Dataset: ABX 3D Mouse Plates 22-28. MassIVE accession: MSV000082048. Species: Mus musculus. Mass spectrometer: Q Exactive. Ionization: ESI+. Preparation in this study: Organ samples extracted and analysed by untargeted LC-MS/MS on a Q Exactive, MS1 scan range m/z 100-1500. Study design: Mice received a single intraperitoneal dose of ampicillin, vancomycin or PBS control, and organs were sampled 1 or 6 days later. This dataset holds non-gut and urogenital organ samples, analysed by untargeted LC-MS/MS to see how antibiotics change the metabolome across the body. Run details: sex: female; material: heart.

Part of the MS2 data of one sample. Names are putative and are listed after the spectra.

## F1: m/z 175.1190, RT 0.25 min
175.119   74 C6H15N4O2+ precursor
158.092   22 C6H12N3O2+ loss of NH3
157.109   5 C6H13N4O+ loss of H2O
130.098   25 C5H12N3O+ loss of CH3NO
116.071   68 C5H10NO2+ (piece *CCCC(N)C(=O)O)
112.087   9 C5H10N3+ loss of CH5NO2
72.081   6 C4H10N+ loss of C2H5N3O2
70.065   100 C4H8N+ loss of C2H7N3O2
60.056   69
## F2: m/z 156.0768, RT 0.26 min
156.077   16 C6H10N3O2+ precursor
110.071   100 C5H8N3+ histidine immonium
95.060   6 C5H7N2+ loss of CH3NO2
## F3: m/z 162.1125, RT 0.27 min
162.113   100 C7H16NO3+ precursor
103.039   29 C4H7O3+ loss of C3H9N
102.091   8 C5H12NO+ loss of C2H4O2
85.029   7 C4H5O2+ loss of C3H11NO
60.081   21 C3H10N+ loss of C4H6O3
## F4: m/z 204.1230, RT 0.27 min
204.123   34 C9H18NO4+ precursor
145.050   15 C6H9O4+ loss of C3H9N
129.139   7
112.112   7 C7H14N+ loss of C2H4O4
85.029   100 C4H5O2+ loss of C5H13NO2
60.081   16 C3H10N+ loss of C6H8O4
## F5: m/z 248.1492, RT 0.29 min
248.149   60 C11H22NO5+ precursor
189.076   14 C8H13O5+ loss of C3H9N
144.102   5 C7H14NO2+ loss of C4H8O3
103.039   16 C4H7O3+ loss of C7H15NO2
87.044   5
85.029   100 C4H5O2+ loss of C7H17NO3
60.081   13 C3H10N+ loss of C8H12O5
## F6: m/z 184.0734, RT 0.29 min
184.073   100 C5H15NO4P+ precursor
125.000   39 C2H6O4P+ loss of C3H9N
86.097   61 C5H12N+ loss of H3PO4
60.081   12 C3H10N+ protonated trimethylamine
## F7: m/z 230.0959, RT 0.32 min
230.096   13 C9H16N3O2S+ precursor
212.973   16
186.106   39 C8H16N3S+ loss of CO2
185.038   7
142.086   25
127.033   100 C5H7N2S+ loss of C4H9NO2
113.964   12
70.066   22
60.081   40 C3H10N+ loss of C6H6N2O2S
## F8: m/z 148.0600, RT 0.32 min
148.060   5 C5H10NO4+ precursor
130.966   5
130.050   29 C5H8NO3+ loss of H2O
102.055   30 C4H8NO2+ loss of CH2O2
85.048   4
84.081   7
84.045   100 C4H6NO+ loss of CH2O2 + H2O
## F9: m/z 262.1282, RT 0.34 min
262.128   61 C11H20NO6+ precursor
215.140   5
203.055   6 C8H11O6+ loss of C3H9N
144.102   6 C7H14NO2+ loss of C4H6O4
103.039   7 C4H7O3+ loss of C7H13NO3
101.023   4 C4H5O3+ loss of C7H15NO3
85.029   100 C4H5O2+ loss of C7H15NO4
60.081   21 C3H10N+
## F10: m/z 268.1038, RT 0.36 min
268.104   14 C10H14N5O4+ precursor
137.046   46 C5H5N4O+ loss of C5H9NO3
136.062   100 C5H6N5+ protonated adenine
## F11: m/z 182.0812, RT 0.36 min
176.973   10
165.055   38 C9H9O3+ loss of NH3
159.013   6
155.975   5
147.044   19 C9H7O2+ loss of H2O + NH3
137.080   5
136.076   100 C8H10NO+ loss of CH2O2
123.044   42 C7H7O2+ loss of C2H5NO
119.049   23 C8H7O+ loss of CH5NO2
91.054   10 C7H7+ loss of C2H5NO3
## F12: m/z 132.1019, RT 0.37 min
113.964   12
90.948   5
90.903   5
90.055   100 C3H8NO2+ loss of C3H6
86.097   76 C5H12N+ loss of CH2O2
72.937   21
## F13: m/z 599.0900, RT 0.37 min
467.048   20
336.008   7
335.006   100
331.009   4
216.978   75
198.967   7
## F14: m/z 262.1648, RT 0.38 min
262.165   59 C12H24NO5+ precursor
145.050   19 C6H9O4+ loss of C6H15NO
144.102   5 C7H14NO2+ loss of C5H10O3
85.029   100 C4H5O2+ loss of C8H19NO3
60.081   12 C3H10N+
## F15: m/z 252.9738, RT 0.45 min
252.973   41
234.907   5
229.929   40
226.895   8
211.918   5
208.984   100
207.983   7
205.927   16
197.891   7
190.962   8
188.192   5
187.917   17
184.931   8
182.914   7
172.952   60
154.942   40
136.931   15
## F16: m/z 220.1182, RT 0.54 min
220.118   30 C9H18NO5+ precursor
202.108   29 C9H16NO4+ loss of H2O
184.097   26 C9H14NO3+ loss of 2 H2O
175.087   14
158.060   5
142.086   7 C7H12NO2+ loss of C2H6O3
124.076   13 C7H10NO+ loss of C2H8O4
116.034   17 C4H6NO3+ (piece *C(=O)NCCC(=O)O)
103.075   10 C5H11O2+ (piece *C(O)C(C)(C)CO)
98.024   8 C4H4NO2+ loss of C5H14O3
90.055   100 C3H8NO2+ loss of C6H10O3
85.065   9 C5H9O+ loss of C4H9NO4
84.960   8
72.045   10 C3H6NO+ loss of C6H12O4
69.070   5 C5H9+ loss of C4H9NO5
## F17: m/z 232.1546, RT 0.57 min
232.155   31 C11H22NO4+ precursor
173.081   18 C8H13O4+ loss of C3H9N
85.029   100 C4H5O2+ loss of C7H17NO2
84.960   16
60.081   12 C3H10N+ loss of C8H12O4
## F18: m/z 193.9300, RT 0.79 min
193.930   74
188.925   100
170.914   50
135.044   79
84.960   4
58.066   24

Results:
F1 (175.1190): Arginine, C6H14N4O2, [M+H]+, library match (level 2). SMILES N(CCCC(N)C(=O)O)C(=N)N. Belongs to Organic acids and derivatives > Carboxylic acids and derivatives.
F2 (156.0768): C6H9N3O2, seen as [M+H]+; assigned to histidine, NC(Cc1c[nH]cn1)C(=O)O. Likely class: Carboxylic acids and derivatives.
Possible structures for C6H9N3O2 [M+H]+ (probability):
histidine, NC(Cc1c[nH]cn1)C(=O)O (91%)
other (9%)
F3 (162.1125): Ion formula C7H16NO3+; adduct and structure open. Estimated probability 1.00.
F4 (204.1230): Ion formula C9H18NO4+; adduct and structure open. Likely class: Carboxylic acids and derivatives.
F5 (248.1492): [M+H]+ of CAR 4:0;O, C11H21NO5; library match, given at the level the spectrum supports. Only the carbons, unsaturation and extra oxygens of the chain are known. Compound class: acylcarnitine.
F6 (184.0734): [M]+, C5H15NO4P, C[N+](C)(C)CCOP(=O)(O)O, Phosphocholine [level 2]. (Organonitrogen compounds)
F7 (230.0959): Formula C9H16N3O2S, ion [M]+. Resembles Ergothioneine (C[N+](C)(C)C(Cc1c[nH]c(=S)[nH]1)C(=O)O) but not peak for peak; possibly an isomer. (Organic acids and derivatives > Carboxylic acids and derivatives)
F8 (148.0600): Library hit: glutamic acid; C5H9NO4; [M+H]+; NC(CCC(=O)O)C(=O)O. Class: Organic acids and derivatives / Carboxylic acids and derivatives.
F9 (262.1282): Lipid CAR 4:1;O2 (C11H19NO6, [M+H]+), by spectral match. Only the carbons, unsaturation and extra oxygens of the chain are known. Class: acylcarnitine.
F10 (268.1038): C10H13N5O4, seen as [M+H]+; assigned to Adenosine, Nc1ncnc2c1ncn2C1OC(CO)C(O)C1O. Likely class: Purine nucleosides.
Possible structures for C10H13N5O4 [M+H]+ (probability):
Adenosine, Nc1ncnc2c1ncn2C1OC(CO)C(O)C1O (92%)
other (8%)
F11 (182.0812): Level 2: Tyrosine | C9H11NO3 | [M+H]+ | NC(Cc1ccc(O)cc1)C(=O)O. (Carboxylic acids and derivatives)
F12 (132.1019): Ion C6H14NO2+, likely [M+H]+ of C6H13NO2; structure open. Likely class: Carboxylic acids and derivatives.
Possible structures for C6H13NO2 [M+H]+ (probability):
2-(propan-2-ylamino)propanoic acid, CC(C)NC(C)C(=O)O (26%)
Leucine, CC(C)CC(N)C(=O)O (7%)
other (67%)
F13 (599.0900): Unknown.
F14 (262.1648): Lipid: CAR 5:0;O (C12H23NO5, [M+H]+).
F15 (252.9738): Not annotated.
F16 (220.1182): [M+H]+, C9H17NO5, CC(C)(CO)C(O)C(=O)NCCC(=O)O, pantothenic acid [level 2]. Class: Organooxygen compounds.
F17 (232.1546): Level 3: CAR 4:0 | C11H21NO4 | [M+H]+. Branching and the place of the chain on the backbone are not determined.
F18 (193.9300): Not annotated.
